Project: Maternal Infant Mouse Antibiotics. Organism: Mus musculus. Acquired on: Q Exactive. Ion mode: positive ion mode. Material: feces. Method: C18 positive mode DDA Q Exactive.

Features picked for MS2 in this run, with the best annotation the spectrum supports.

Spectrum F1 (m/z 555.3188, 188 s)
86.0966(999) C5H12N+
120.0809(588) C8H10N+
233.1651(494) C14H21N2O+
261.1601(375) C15H21N2O2+
295.1656(200) C15H23N2O4+
70.0655(85) C4H8N+
182.0815(82) C9H12NO3+
234.1686(63)
81.0702(62) C6H9+
116.0707(62) C5H10NO2+
107.0856(57) C8H11+
262.1634(56)
95.0857(54) C7H11+
109.1014(53) C8H13+
121.0843(51)
136.0760(50) C8H10NO+
109.0650(49) C7H9O+
93.0700(45) C7H9+
149.0962(43) C10H13O+
199.1809(42) C11H23N2O+
87.0999(42)
89.0599(42)
119.0856(40)
125.0962(39)
121.1013(39)
95.0492(38)
137.0962(37)
143.1069(37)
What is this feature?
Composition C30H43N4O6+; not identified further. Estimated probability 1.00.

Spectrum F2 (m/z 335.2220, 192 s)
237.1852(999) C15H25O2+ (C5H6O2 lost)
247.1696(958) C16H23O2+ (C4H8O2 lost)
201.1640(850) C15H21+ (C5H10O4 lost)
81.0701(799) C6H9+
95.0856(791) C7H11+
265.1801(774) C16H25O3+ (C4H6O lost)
109.1013(770) C8H13+
121.1014(634)
219.1747(609) C15H23O+ (C5H8O3 lost)
283.1908(560) C16H27O4+ (C4H4 lost)
153.0912(528) C9H13O2+ (C11H18O2 lost)
107.0856(520) C8H11+
145.1014(447) C11H13+ (C9H18O4 lost)
123.1170(431) C9H15+
135.1170(427)
149.0963(393) C10H13O+ (C10H18O3 lost)
119.0857(370) C9H11+
137.0963(357) C9H13O+ (C11H18O3 lost)
67.0546(350) C5H7+
135.0806(335) C9H11O+
93.0700(324) C7H9+
133.1014(322)
139.0755(316) C8H11O2+ (C12H20O2 lost)
120.0810(298)
229.1591(277) C16H21O+ (C4H10O3 lost)
163.1119(253) C11H15O+ (C9H16O3 lost)
105.0700(249) C8H9+
123.0806(241) C8H11O+
What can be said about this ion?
Formula only (level 4): ion C20H31O4+; adduct uncertain.

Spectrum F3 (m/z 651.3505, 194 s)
70.0655(999) C4H8N+
263.1393(949) C14H19N2O3+
86.0966(768) C5H12N+
231.1131(445) C13H15N2O2+
248.1396(395) C13H18N3O2+
276.1346(380) C14H18N3O3+
389.2186(299) C20H29N4O4+
120.0809(270) C8H10N+
230.1290(251) C13H16N3O+
258.1240(208) C14H16N3O2+
167.0705(142) C9H11O3+
264.1426(130)
259.1080(123) C14H15N2O3+
186.0914(98) C12H12NO+
326.1861(81) C19H24N3O2+
203.1180(78) C12H15N2O+
267.1704(78) C14H23N2O3+
101.0711(73) C4H9N2O+
116.0708(73) C5H10NO2+
372.1915(70) C20H26N3O4+
351.1229(66) C21H19O5+
376.2235(65) C20H30N3O4+
390.2223(62)
371.2086(61) C20H27N4O3+
215.0705(59) C13H11O3+
84.0445(54) C4H6NO+
249.1431(54)
232.1168(54)
Best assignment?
C34H47N6O7+; most likely C34H46N6O7 as [M+H]+. No structure assigned. Class: Polypeptides. Estimated probability 0.99.

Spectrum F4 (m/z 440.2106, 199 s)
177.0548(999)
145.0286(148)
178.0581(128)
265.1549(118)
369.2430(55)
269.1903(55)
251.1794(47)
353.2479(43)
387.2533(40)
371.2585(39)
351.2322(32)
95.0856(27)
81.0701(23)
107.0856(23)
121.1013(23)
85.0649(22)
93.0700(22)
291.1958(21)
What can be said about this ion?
Unknown.

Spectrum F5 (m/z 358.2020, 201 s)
340.1912(999) C21H26NO3+ (H2O lost)
238.1230(649) C16H16NO+ (C5H12O3 lost)
322.1806(396) C21H24NO2+ (2 H2O lost)
81.0701(380) C6H9+
256.1336(355) C16H18NO2+ (C5H10O2 lost)
163.0756(350) C10H11O2+ (C11H17NO2 lost)
95.0856(346) C7H11+
109.1013(344) C8H13+
214.1228(286) C14H16NO+ (C7H12O3 lost)
341.1945(276)
107.0857(237) C8H11+
95.0492(210) C6H7O+
93.0700(196) C7H9+
121.1013(193)
109.0650(186) C7H9O+
358.2020(176) C21H28NO4+ (precursor)
123.1170(174) C9H15+
341.2481(170)
135.1170(157)
133.1014(146)
297.1364(143) C18H19NO3+•
57.0704(142) C4H9+
69.0703(139) C5H9+
119.0857(131) C9H11+
105.0337(130) C7H5O+
189.1639(128) C14H21+ (C7H7NO4 lost)
239.1265(117)
149.1328(116) C11H17+
Annotation?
Composition C21H28NO4+; not identified further. Estimated probability 0.95.

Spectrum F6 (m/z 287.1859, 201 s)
81.0701(999) C6H9+
95.0857(944) C7H11+ (C8H16O5 lost)
173.1328(784) C13H17+ (C2H10O5 lost)
121.1013(687)
93.0701(681) C7H9+ (C8H18O5 lost)
107.0857(620) C8H11+ (C7H16O5 lost)
109.1014(534) C8H13+ (C7H14O5 lost)
147.1169(514) C11H15+ (C4H12O5 lost)
133.1014(504)
149.1327(455) C11H17+ (C4H10O5 lost)
145.1016(440) C11H13+ (C4H14O5 lost)
67.0546(426) C5H7+
159.1171(409) C12H15+ (C3H12O5 lost)
105.0701(407) C8H9+ (C7H18O5 lost)
143.0706(405) C7H11O3+ (C8H16O2 lost)
125.0599(392) C7H9O2+ (C8H18O3 lost)
123.1170(389) C9H15+ (C6H12O5 lost)
135.1170(366)
235.1334(364) C14H19O3+ (CH8O2 lost)
191.1434(362) C13H19O+ (C2H8O4 lost)
119.0858(359) C9H11+ (C6H16O5 lost)
131.0858(357) C10H11+ (C5H16O5 lost)
79.0545(300) C6H7+
97.0649(281) C6H9O+ (C9H18O4 lost)
83.0858(280) C6H11+
69.0703(268) C5H9+
253.1438(268) C14H21O4+ (CH6O lost)
95.0492(253) C6H7O+ (C9H20O4 lost)
Which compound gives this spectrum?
C15H27O5+; most likely C15H26O5 as [M+H]+. No structure assigned. Estimated probability 0.90.

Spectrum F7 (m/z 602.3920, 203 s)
263.1393(999) C14H19N2O3+
70.0655(807) C4H8N+
86.0966(453) C5H12N+
227.1756(257) C12H23N2O2+
199.1806(251) C11H23N2O+
264.1428(133)
313.1075(66) C18H17O5+
116.0708(58) C5H10NO2+
120.0809(54) C8H10N+
376.2236(43) C20H30N3O4+
219.0655(42) C12H11O4+
228.1793(33)
71.0688(29)
183.1494(27)
200.1842(26)
313.1762(25)
331.1188(23)
137.0598(23)
251.1393(21)
87.1000(21)
211.1441(20)
Annotation?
C32H52N5O6+; most likely C32H51N5O6 as [M+H]+. No structure assigned. Estimated probability 0.98.

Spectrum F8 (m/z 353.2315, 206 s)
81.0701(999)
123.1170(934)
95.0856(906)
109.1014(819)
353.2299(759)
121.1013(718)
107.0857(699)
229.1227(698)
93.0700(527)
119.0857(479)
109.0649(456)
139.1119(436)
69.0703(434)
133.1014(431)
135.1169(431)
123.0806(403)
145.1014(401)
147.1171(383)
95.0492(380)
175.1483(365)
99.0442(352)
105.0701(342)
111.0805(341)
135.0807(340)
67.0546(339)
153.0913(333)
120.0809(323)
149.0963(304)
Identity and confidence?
No confident match or formula.

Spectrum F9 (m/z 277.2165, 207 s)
277.2167(999) C18H29O2+ (precursor)
81.0702(717) C6H9+ (C12H20O2 lost)
95.0857(685) C7H11+ (C11H18O2 lost)
93.0700(656) C7H9+ (C11H20O2 lost)
121.1014(522)
67.0547(512) C5H7+
107.0856(480) C8H11+ (C10H18O2 lost)
135.1170(437)
109.1014(396) C8H13+ (C10H16O2 lost)
79.0545(358) C6H7+ (C12H22O2 lost)
157.0499(326)
149.1329(322) C11H17+ (C7H12O2 lost)
119.0857(255) C9H11+ (C9H18O2 lost)
69.0703(243) C5H9+
105.0701(242) C8H9+ (C10H20O2 lost)
147.1170(233) C11H15+ (C7H14O2 lost)
91.0543(228) C7H7+ (C11H22O2 lost)
133.1015(219)
83.0858(184) C6H11+ (C12H18O2 lost)
55.0548(181) C4H7+
123.1170(163) C9H15+ (C9H14O2 lost)
163.1121(146) C11H15O+ (C7H14O lost)
145.1014(135) C11H13+ (C7H16O2 lost)
163.1482(129) C12H19+ (C6H10O2 lost)
259.2059(128) C18H27O+ (H2O lost)
161.1327(127) C12H17+ (C6H12O2 lost)
109.0651(125) C7H9O+ (C11H20O lost)
97.1013(122) C7H13+ (C11H16O2 lost)
What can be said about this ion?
[M+H]+ of FA 18:4, C18H28O2; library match, given at the level the spectrum supports. Double-bond position and branching are not determined.

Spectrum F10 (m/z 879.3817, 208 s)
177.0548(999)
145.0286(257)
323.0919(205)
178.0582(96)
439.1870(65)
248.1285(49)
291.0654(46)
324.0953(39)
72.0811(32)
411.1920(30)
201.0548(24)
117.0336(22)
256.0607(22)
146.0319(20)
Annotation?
No confident match or formula.

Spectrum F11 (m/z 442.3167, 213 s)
371.2585(999) C24H35O3+ (H9NO3 lost)
389.2691(486) C24H37O4+ (2 H2O + NH3 lost)
255.2110(476)
243.2110(443) C18H27+ (C6H17NO6 lost)
353.2479(356) C24H33O2+ (H11NO4 lost)
372.2619(300)
135.1170(194)
121.1013(192)
253.1953(191)
159.1170(173) C12H15+
95.0856(167) C7H11+
147.1169(166) C11H15+
81.0701(152) C6H9+
107.0856(150) C8H11+
161.1326(136) C12H17+
177.0548(130) C10H9O3+
390.2721(129)
256.2143(122)
145.1013(121) C11H13+
133.1013(119)
213.1640(115) C16H21+
93.0700(110) C7H9+
109.1013(101) C8H13+
119.0857(100) C9H11+
173.1327(93) C13H17+
354.2509(90)
59.0497(90) C3H7O+
283.2420(90) C21H31+ (C3H13NO6 lost)
What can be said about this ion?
C24H44NO6+; most likely C24H40O6 as [M+NH4]+. No structure assigned. Estimated probability 0.99.

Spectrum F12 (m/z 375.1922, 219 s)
216.1022(999) C13H14NO2+ (C7H13NO3 lost)
81.0701(138) C6H9+
217.1057(134)
109.0649(105) C7H9O+
278.1152(97)
86.0966(96) C5H12N+
323.2221(87)
263.0917(87) C14H15O5+ (C6H12N2 lost)
182.1177(86) C10H16NO2+ (C10H11NO3 lost)
91.0543(69) C7H7+
121.1013(68)
99.0805(67) C6H11O+
93.0700(66) C7H9+
95.0856(65) C7H11+
107.0856(60) C8H11+
329.1865(58) C19H25N2O3+ (CH2O2 lost)
97.0649(54) C6H9O+
291.1957(53) C18H27O3+ (C2N2O2 lost)
69.0703(51) C5H9+
109.1013(49) C8H13+
67.0547(48) C5H7+
305.2116(47)
119.0857(47) C9H11+
228.0479(46)
273.1850(46) C18H25O2+ (C2H2N2O3 lost)
133.1013(45)
126.0221(45)
125.0962(44) C8H13O+
Best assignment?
C20H27N2O5+; most likely C20H26N2O5 as [M+H]+. No structure assigned. Estimated probability 0.97.

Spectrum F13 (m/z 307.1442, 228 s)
147.0442(999) C9H7O2+ (C10H12N2 lost)
93.0700(764) C7H9+
86.0966(378) C5H12N+
95.0492(316) C6H7O+
132.1021(272)
81.0701(237) C6H9+
135.1169(206)
95.0856(194) C7H11+
69.0703(188) C5H9+
107.0856(178) C8H11+
121.1013(161)
133.1013(136)
149.1327(134)
109.1013(122) C8H13+ (C11H6N2O2 lost)
83.0857(113) C6H11+
148.0475(105)
144.0810(103) C10H10N+ (C9H9NO2 lost)
177.1275(91)
91.0543(89) C7H7+
79.0545(85) C6H7+
123.1169(85)
111.0806(74) C7H11O+ (C12H8N2O lost)
119.0856(68) C9H11+ (C10H8N2O2 lost)
97.1013(68) C7H13+
159.1170(68) C12H15+ (C7H4N2O2 lost)
151.1119(67)
209.1902(67)
109.0649(66) C7H9O+ (C12H10N2O lost)
What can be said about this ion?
C19H19N2O2+; most likely C19H18N2O2 as [M+H]+. No structure assigned. Class: Indoles and derivatives. Estimated probability 0.99.

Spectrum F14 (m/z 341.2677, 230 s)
81.0701(999) C6H9+
163.0756(968) C10H11O2+ (C10H26O2 lost)
95.0857(754) C7H11+
93.0700(749) C7H9+
109.1013(732) C8H13+
107.0857(715) C8H11+
105.0337(617) C7H5O+
121.1014(614)
133.1014(473)
159.1171(455) C12H15+ (C8H22O4 lost)
83.0857(452) C6H11+
119.0857(430) C9H11+
69.0703(429) C5H9+
135.1170(418)
147.1171(412) C11H15+ (C9H22O4 lost)
123.1170(392) C9H15+
145.1014(358) C11H13+ (C9H24O4 lost)
105.0700(350) C8H9+
67.0546(325) C5H7+
125.0963(319) C8H13O+
171.1170(307) C13H15+ (C7H22O4 lost)
111.0806(304) C7H11O+
213.1640(290)
97.1014(284) C7H13+
131.0857(273) C10H11+
161.1328(268) C12H17+ (C8H20O4 lost)
173.1327(244) C13H17+ (C7H20O4 lost)
149.1327(243) C11H17+ (C9H20O4 lost)
What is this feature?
C20H37O4+; most likely C20H36O4 as [M+H]+. No structure assigned. Estimated probability 0.83.

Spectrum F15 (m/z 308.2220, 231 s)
93.0700(999) C7H9+
81.0701(725) C6H9+
95.0856(512) C7H11+
86.0966(499)
132.1021(439)
107.0856(435) C8H11+
95.0492(421) C6H7O+
121.1013(419)
151.1119(373) C10H15O+ (C8H15NO2 lost)
109.0650(342) C7H9O+ (C11H21NO2 lost)
135.1170(337)
149.1327(326) C11H17+ (C7H13NO3 lost)
67.0546(315) C5H7+
69.0703(288) C5H9+
109.1013(279) C8H13+ (C10H17NO3 lost)
277.2167(254)
133.1013(251)
79.0545(249) C6H7+
83.0857(231) C6H11+
119.0857(229) C9H11+ (C9H19NO3 lost)
105.0701(226) C8H9+
71.0859(208) C5H11+
275.2010(205)
111.0806(205) C7H11O+ (C11H19NO2 lost)
177.1276(202) C12H17O+ (C6H13NO2 lost)
123.1169(202) C9H15+ (C9H15NO3 lost)
159.1171(197) C12H15+ (C6H15NO3 lost)
147.1170(197) C11H15+ (C7H15NO3 lost)
Identity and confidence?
Composition C18H30NO3+; not identified further. Estimated probability 0.99.

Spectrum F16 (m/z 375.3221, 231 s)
70.0655(999) C4H8N+
310.2744(937) C19H36NO2+ (CH7NO2 lost)
93.0700(751) C7H9+
357.3116(749) C20H41N2O3+ (H2O lost)
81.0701(702) C6H9+
95.0856(662) C7H11+
121.1013(576)
135.1170(570)
109.1013(518) C8H13+
291.1958(511)
277.2166(473)
107.0856(457) C8H11+
339.3008(388) C20H39N2O2+ (2 H2O lost)
375.3221(326) C20H43N2O4+ (precursor)
123.1169(316) C9H15+
79.0545(309) C6H7+
67.0547(297) C5H7+
303.2325(280)
137.1327(276) C10H17+
69.0703(269) C5H9+
149.1327(255) C11H17+
133.1013(250)
119.0857(244) C9H11+
311.2777(241)
147.1170(241) C11H15+
123.0806(231) C8H11O+
105.0700(218) C8H9+
83.0857(211) C6H11+
What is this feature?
Best ion formula, uncertain: C20H43N2O4+. Estimated probability 0.74.

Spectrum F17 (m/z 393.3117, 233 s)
146.0602(999) C9H8NO+
375.3010(405) C23H39N2O2+ (H2O lost)
81.0701(303) C6H9+
393.3114(249) C23H41N2O3+ (precursor)
95.0856(233) C7H11+
67.0546(231) C5H7+
86.0966(207) C5H12N+
293.1386(161)
109.1013(136) C8H13+
376.3048(126)
277.2165(110) C18H29O2+ (C5H12N2O lost)
93.0700(108) C7H9+
147.0806(101) C10H11O+
69.0703(99) C5H9+
70.0655(97) C4H8N+
121.1013(96)
133.1014(91)
107.0856(86) C8H11+
84.0810(81) C5H10N+
175.0754(73) C11H11O2+
273.1855(71)
147.0636(70)
123.1169(70) C9H15+
147.1170(69) C11H15+
163.0755(68) C10H11O2+
135.1169(68)
151.1117(66) C10H15O+
119.0857(63) C9H11+
Which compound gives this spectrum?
C23H41N2O3+ fits the precursor and fragments; [M+H]+ of C23H40N2O3. Structure not assigned.

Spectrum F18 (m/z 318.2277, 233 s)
237.1851(999) C15H25O2+ (CH7NO3 lost)
265.1800(557) C16H25O3+ (2 H2O + NH3 lost)
139.0755(500) C8H11O2+ (C8H21NO3 lost)
201.1639(439) C15H21+ (CH11NO5 lost)
219.1746(384) C15H23O+ (CH9NO4 lost)
95.0856(336) C7H11+
81.0701(292) C6H9+
109.1013(271) C8H13+
153.0911(270) C9H13O2+ (C7H19NO3 lost)
283.1906(249) C16H27O4+ (H2O + NH3 lost)
238.1884(151)
135.1169(148)
121.1013(145)
247.1694(130) C16H23O2+ (H9NO3 lost)
67.0546(114) C5H7+
123.1169(102) C9H15+ (C7H17NO5 lost)
266.1833(99)
137.0963(80) C9H13O+ (C7H19NO4 lost)
301.2013(76) C16H29O5+ (NH3 lost)
119.0857(75) C9H11+ (C7H21NO5 lost)
97.1013(72) C7H13+
133.1013(71)
202.1671(70)
145.1013(66) C11H13+ (C5H19NO5 lost)
220.1780(66)
107.0857(63) C8H11+
83.0857(60) C6H11+
125.0963(57) C8H13O+ (C8H19NO4 lost)
What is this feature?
C16H32NO5+; most likely C16H28O5 as [M+NH4]+. No structure assigned. Estimated probability 0.99.

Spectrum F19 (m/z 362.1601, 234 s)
285.1123(999) C17H17O4+ (C2H7NO2 lost)
253.0861(605) C16H13O3+ (C3H11NO3 lost)
327.1229(545) C19H19O5+ (H2O + NH3 lost)
211.0754(236) C14H11O2+ (C5H13NO4 lost)
286.1157(189)
328.1262(123)
295.0966(119) C18H15O4+ (CH9NO2 lost)
254.0895(105)
72.0811(61)
81.0701(51) C6H9+
67.0546(38)
95.0856(34)
212.0787(34)
137.0598(29)
271.0966(27)
109.1013(26)
296.1003(23)
121.1012(23)
135.1170(21)
344.2584(21)
69.0702(21)
What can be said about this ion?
C19H24NO6+; most likely C19H20O6 as [M+NH4]+. No structure assigned. Estimated probability 0.96.

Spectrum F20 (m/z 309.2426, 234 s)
81.0701(999) C6H9+
277.2165(877) C18H29O2+ (CH4O lost)
71.0859(843) C5H11+
95.0856(771) C7H11+
93.0700(709) C7H9+
151.1119(664) C10H15O+ (C9H18O2 lost)
67.0546(647) C5H7+
107.0856(639) C8H11+
109.1013(599) C8H13+
69.0703(572) C5H9+
99.0805(546) C6H11O+
121.1013(510)
125.0962(482) C8H13O+ (C11H20O2 lost)
135.1169(452)
83.0857(435) C6H11+
97.1012(409) C7H13+
79.0545(394) C6H7+
111.0805(344) C7H11O+ (C12H22O2 lost)
133.1013(327)
149.1327(307) C11H17+ (C8H16O3 lost)
147.1170(300) C11H15+ (C8H18O3 lost)
105.0700(300) C8H9+
55.0548(285) C4H7+
119.0856(283) C9H11+ (C10H22O3 lost)
161.1327(273) C12H17+ (C7H16O3 lost)
123.1169(264) C9H15+ (C10H18O3 lost)
309.2425(256) C19H33O3+ (precursor)
109.0649(245) C7H9O+
What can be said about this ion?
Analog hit: FA 18:3;O | [M+H]+ | delta +14.0157 | +CH2. 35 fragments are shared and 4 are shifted. So [M+H]+ of C19H32O3. Probably one more CH2 (methylated form or homolog); the site is not known.

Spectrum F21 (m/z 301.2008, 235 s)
81.0701(999) C6H9+
95.0856(984) C7H11+
237.1853(709) C15H25O2+ (CH2O2 + H2O lost)
201.1639(680) C15H21+ (CH8O5 lost)
109.1013(672) C8H13+ (C8H16O5 lost)
284.2587(629)
219.1747(555) C15H23O+ (CH6O4 lost)
121.1013(529)
67.0546(488) C5H7+
135.1171(452)
180.1021(321)
145.1014(302) C11H13+ (C5H16O5 lost)
133.1013(299)
119.0858(283) C9H11+ (C7H18O5 lost)
69.0703(271) C5H9+
137.0963(271) C9H13O+ (C7H16O4 lost)
123.1169(266) C9H15+ (C7H14O5 lost)
139.0756(255)
93.0701(240) C7H9+
189.1277(238)
107.0856(227) C8H11+ (C8H18O5 lost)
265.1803(226) C16H25O3+ (2 H2O lost)
83.0858(223) C6H11+
97.1013(208) C7H13+
173.1328(205) C13H17+ (C3H12O5 lost)
123.0807(202) C8H11O+ (C8H18O4 lost)
247.1698(202) C16H23O2+ (3 H2O lost)
105.0700(192) C8H9+ (C8H20O5 lost)
What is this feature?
Level 3: related to the [M+H]+ ion of a known compound, O=C(O)CCCCCCCCCCC(=O)CCCCC(=O)O, with -CH2 (-14.0157 Da). 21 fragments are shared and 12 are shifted. So [M+H]+ of C16H28O5. Treat the relationship as a lead only.

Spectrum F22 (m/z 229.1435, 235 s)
133.1013(999)
215.1281(871) C11H19O4+ (CH2 lost)
151.1120(478) C10H15O+ (C2H6O3 lost)
109.1013(458) C8H13+ (C4H8O4 lost)
95.0856(440) C7H11+ (C5H10O4 lost)
81.0701(256) C6H9+ (C6H12O4 lost)
175.1483(232)
83.0857(227) C6H11+ (C6H10O4 lost)
67.0546(218) C5H7+ (C7H14O4 lost)
179.1068(216) C11H15O2+ (CH6O2 lost)
197.1173(208) C11H17O3+ (CH4O lost)
161.0963(189) C11H13O+ (CH8O3 lost)
212.1072(186)
91.0544(154) C7H7+ (C5H14O4 lost)
119.0857(154) C9H11+ (C3H10O4 lost)
69.0703(140) C5H9+ (C7H12O4 lost)
97.1014(115) C7H13+ (C5H8O4 lost)
93.0700(111) C7H9+ (C5H12O4 lost)
134.1046(110)
107.0856(107) C8H11+ (C4H10O4 lost)
216.1316(107)
105.0700(106) C8H9+ (C4H12O4 lost)
193.1587(100)
147.1169(79)
55.0548(79) C4H7+ (C8H14O4 lost)
137.0962(70)
123.1169(66) C9H15+ (C3H6O4 lost)
152.1153(64)
What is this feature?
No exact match. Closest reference: 10-Methoxy-10-oxodecanoic acid, COC(=O)CCCCCCCCC(=O)O ([M+H]+ 217.1434), shifted by +12.0000 (+C). (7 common, 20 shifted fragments) Likely C12H20O4, observed as [M+H]+. Treat the relationship as a lead only.
